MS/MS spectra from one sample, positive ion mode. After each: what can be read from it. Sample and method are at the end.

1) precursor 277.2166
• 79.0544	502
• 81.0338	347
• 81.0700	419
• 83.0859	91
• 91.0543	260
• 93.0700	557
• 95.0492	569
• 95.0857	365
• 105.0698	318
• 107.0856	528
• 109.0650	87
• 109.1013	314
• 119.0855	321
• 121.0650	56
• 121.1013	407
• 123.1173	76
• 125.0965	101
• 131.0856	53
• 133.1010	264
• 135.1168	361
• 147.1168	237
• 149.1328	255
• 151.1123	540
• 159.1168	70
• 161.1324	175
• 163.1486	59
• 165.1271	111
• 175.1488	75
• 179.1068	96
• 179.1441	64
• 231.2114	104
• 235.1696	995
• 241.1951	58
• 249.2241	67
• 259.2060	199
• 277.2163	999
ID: Assigned ions: 235.1696 C15H23O2+, 95.0492 C6H7O+, 93.0700 C7H9+. The ion is C18H29O2+. It comes off at 316 s.

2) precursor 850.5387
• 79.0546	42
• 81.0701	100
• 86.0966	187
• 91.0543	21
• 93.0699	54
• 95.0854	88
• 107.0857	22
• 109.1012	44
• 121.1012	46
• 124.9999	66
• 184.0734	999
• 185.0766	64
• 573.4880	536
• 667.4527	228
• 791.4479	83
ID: Fragment formulas: 667.4527 C48H59O2+, 573.4880 C37H65O4+, 184.0734 C5H15NO4P+. [M+H]+ of PC 42:12, C50H76NO8P (rule-based lipid annotation). It comes off at 316 s.

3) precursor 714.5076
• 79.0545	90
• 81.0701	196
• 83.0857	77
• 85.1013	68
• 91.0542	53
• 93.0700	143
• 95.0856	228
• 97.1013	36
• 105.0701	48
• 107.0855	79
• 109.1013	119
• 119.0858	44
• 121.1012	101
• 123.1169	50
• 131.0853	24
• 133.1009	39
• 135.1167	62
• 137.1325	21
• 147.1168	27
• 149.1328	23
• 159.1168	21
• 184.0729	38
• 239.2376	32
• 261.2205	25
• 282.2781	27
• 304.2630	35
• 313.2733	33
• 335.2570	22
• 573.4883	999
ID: Peaks explained: 573.4883 C37H65O4+, 95.0856 C7H11+, 93.0700 C7H9+, 81.0701 C6H9+. phosphatidylethanolamine; PE 34:3; C39H72NO8P; [M+H]+. Only the total of carbons and double bonds is known. It comes off at 319 s.

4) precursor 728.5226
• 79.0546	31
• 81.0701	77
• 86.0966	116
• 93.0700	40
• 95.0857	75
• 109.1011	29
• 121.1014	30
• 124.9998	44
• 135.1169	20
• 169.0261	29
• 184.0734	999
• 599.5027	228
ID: Main product ions: 599.5027 C39H67O4+, 184.0734 C5H15NO4P+, 86.0966 C5H12N+. Fragments are those of a phosphatidylcholine. Mass fits PC 32:3, C40H74NO8P, as [M+H]+. It comes off at 319 s.

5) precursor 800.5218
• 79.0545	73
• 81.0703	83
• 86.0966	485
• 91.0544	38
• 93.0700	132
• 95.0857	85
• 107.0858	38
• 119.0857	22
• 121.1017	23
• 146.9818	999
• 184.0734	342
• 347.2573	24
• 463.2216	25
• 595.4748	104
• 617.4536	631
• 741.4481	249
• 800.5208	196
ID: Fragments: 146.9818 C2H5NaO4P+, 86.0966 C5H12N+. Likely formula C44H76NO8P ([M+Na]+, ion C44H76NNaO8P+). Likely class: Glycerophospholipids. It comes off at 319 s.

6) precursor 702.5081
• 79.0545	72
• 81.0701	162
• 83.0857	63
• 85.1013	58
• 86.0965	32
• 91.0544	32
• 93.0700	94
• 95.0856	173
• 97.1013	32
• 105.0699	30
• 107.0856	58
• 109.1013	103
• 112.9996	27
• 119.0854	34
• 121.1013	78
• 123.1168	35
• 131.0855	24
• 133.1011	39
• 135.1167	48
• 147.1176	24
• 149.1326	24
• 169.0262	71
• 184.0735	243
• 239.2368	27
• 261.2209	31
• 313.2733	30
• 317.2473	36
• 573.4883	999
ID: Fragment formulas: 573.4883 C37H65O4+, 184.0735 C5H15NO4P+. The ion is C38H73NO8P+. It comes off at 320 s.

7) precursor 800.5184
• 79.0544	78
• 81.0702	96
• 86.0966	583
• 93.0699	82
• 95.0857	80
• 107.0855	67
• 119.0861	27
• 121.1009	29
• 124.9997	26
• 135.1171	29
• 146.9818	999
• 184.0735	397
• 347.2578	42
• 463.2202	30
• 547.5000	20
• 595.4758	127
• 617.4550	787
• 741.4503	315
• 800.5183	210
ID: Main product ions: 146.9818 C2H5NaO4P+, 86.0966 C5H12N+. Likely formula C44H76NO8P ([M+Na]+, ion C44H76NNaO8P+). Likely class: Glycerophospholipids. It comes off at 320 s.

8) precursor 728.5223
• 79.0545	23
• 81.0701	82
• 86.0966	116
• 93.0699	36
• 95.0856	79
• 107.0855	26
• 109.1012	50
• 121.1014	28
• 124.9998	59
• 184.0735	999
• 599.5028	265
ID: Assigned ions: 599.5028 C39H67O4+, 184.0735 C5H15NO4P+, 124.9998 C2H6O4P+, 95.0856 C7H11+, 86.0966 C5H12N+, 81.0701 C6H9+. Lipid: PC 32:3 (C40H74NO8P, [M+H]+). It comes off at 325 s.

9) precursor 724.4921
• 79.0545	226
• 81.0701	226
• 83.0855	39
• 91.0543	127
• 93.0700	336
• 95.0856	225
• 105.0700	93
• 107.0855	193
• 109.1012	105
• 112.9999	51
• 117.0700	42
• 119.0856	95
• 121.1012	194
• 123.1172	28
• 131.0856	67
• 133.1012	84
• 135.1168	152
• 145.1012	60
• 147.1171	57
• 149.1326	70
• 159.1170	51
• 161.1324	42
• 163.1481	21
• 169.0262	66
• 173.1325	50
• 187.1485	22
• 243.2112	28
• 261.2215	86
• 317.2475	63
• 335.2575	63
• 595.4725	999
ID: The ion is C38H72NNaO8P+. This ion alone may not settle the call. It comes off at 326 s.

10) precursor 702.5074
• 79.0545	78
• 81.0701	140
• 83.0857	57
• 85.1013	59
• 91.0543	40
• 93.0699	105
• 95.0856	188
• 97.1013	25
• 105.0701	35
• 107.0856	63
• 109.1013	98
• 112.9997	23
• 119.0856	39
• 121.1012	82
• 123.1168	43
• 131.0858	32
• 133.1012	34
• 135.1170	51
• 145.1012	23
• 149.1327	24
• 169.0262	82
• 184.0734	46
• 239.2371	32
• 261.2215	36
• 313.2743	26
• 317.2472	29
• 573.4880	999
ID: Main product ions: 573.4880 C37H65O4+, 95.0856 C7H11+. The ion is C38H73NO8P+. Likely class: Glycerophospholipids. It comes off at 326 s.

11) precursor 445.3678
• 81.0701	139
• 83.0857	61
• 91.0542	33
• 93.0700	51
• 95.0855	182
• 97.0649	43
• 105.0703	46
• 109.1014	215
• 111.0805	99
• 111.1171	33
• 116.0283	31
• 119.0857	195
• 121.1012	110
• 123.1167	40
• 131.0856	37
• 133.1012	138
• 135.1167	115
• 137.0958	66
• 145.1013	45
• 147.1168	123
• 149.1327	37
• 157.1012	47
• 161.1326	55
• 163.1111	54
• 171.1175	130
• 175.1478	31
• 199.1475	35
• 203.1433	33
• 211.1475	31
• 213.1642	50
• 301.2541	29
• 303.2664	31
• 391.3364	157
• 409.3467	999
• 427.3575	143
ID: Fragment formulas: 409.3467 C29H45O+, 119.0857 C9H11+, 109.1014 C8H13+. Likely formula C29H48O3 ([M+H]+, ion C29H49O3+). It comes off at 328 s.
Candidates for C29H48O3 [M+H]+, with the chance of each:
- 9% C=C1C(=CC=C2CCCC3(C)C2CCC3C(C)CCCC(O)(CC)CC)CC(O)CC1O
- 6% 11alpha-ethyl-1alpha,25-dihydroxyvitamin D3, C=C1C(=CC=C2CC(CC)CC3(C)C2CCC3C(C)CCCC(C)(C)O)CC(O)CC1O
- 6% C=C1C(=CC=C2CCCC3(C)C2CCCCC3C(C)CCCC(C)(C)O)CC(O)CC1O
- 5% C=C1C(=CC=C2CCCC3(C)C2CCC3C(C)CCCCCC(C)(C)O)CC(O)CC1O
- 74% other

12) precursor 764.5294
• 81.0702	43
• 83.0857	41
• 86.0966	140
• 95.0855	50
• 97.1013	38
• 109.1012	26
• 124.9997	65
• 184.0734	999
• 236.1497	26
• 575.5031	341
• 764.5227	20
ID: No annotation. It comes off at 330 s.

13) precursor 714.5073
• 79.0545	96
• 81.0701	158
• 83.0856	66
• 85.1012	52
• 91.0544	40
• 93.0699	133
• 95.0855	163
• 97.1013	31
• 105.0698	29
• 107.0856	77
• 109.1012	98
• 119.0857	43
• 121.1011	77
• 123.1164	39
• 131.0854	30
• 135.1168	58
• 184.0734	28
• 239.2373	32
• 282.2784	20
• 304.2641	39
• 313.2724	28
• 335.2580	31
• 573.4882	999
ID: Main product ions: 573.4882 C37H65O4+, 109.1012 C8H13+, 95.0855 C7H11+, 93.0699 C7H9+, 81.0701 C6H9+, 79.0545 C6H7+. Level 3: PE 34:3 | C39H72NO8P | [M+H]+. Only the total of carbons and double bonds is known. It comes off at 331 s.

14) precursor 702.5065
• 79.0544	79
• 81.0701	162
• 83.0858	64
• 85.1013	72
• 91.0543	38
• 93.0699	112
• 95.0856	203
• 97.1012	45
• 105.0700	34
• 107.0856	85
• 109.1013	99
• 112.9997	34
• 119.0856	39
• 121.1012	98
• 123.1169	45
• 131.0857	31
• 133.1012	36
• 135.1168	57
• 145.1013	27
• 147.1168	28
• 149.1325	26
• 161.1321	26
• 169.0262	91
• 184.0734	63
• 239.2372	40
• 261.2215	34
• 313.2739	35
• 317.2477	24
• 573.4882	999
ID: Assigned ions: 573.4882 C37H65O4+, 95.0856 C7H11+, 93.0699 C7H9+, 81.0701 C6H9+. The ion is C38H73NO8P+. It comes off at 332 s.

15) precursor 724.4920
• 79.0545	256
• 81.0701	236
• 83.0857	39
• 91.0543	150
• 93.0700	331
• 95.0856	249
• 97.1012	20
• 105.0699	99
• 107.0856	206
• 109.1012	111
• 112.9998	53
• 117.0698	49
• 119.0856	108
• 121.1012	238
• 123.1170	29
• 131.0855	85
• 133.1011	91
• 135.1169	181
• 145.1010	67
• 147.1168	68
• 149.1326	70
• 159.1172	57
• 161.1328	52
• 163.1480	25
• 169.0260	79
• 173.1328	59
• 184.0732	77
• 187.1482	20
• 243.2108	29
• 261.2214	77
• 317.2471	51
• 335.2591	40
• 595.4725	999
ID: The ion is C38H72NNaO8P+. This ion alone may not settle the call. It comes off at 332 s.

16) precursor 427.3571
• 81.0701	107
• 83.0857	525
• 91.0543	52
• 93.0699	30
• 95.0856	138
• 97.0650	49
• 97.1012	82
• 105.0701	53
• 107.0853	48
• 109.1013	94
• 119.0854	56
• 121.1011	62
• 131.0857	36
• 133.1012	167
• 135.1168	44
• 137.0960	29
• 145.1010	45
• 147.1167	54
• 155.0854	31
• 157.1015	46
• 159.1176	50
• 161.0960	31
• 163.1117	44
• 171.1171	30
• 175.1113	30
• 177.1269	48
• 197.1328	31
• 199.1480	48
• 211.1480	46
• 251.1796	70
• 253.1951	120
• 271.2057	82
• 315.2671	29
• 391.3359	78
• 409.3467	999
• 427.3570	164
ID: Peaks explained: 409.3467 C29H45O+, 133.1012 C10H13+, 95.0856 C7H11+, 83.0857 C6H11+. The ion is C29H47O2+. It comes off at 333 s.

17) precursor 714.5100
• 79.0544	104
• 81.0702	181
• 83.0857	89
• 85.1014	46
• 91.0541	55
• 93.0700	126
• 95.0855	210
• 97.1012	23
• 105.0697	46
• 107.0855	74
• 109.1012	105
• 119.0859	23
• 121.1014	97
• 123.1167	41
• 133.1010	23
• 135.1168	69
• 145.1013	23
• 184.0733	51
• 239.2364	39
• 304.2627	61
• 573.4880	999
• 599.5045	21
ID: The ion is C39H73NO8P+. It comes off at 337 s.

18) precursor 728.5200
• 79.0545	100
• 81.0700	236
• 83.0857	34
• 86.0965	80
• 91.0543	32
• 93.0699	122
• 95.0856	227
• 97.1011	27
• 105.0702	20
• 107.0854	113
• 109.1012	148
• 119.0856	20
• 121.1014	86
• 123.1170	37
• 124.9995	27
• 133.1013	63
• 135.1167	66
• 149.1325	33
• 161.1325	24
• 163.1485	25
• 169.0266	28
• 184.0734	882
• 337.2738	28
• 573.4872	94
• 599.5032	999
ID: Main product ions: 599.5032 C39H67O4+, 184.0734 C5H15NO4P+, 109.1012 C8H13+, 95.0856 C7H11+, 93.0699 C7H9+, 81.0700 C6H9+. Fragments are those of a phosphatidylcholine. Mass fits PC 32:3, C40H74NO8P, as [M+H]+. It comes off at 337 s.

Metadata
Organism: Cucumis melo
Acquired on: Q Exactive
Sample: treatment: Pseudomonas 1606; material: leaf 4
Title: bacterized plants
Accession: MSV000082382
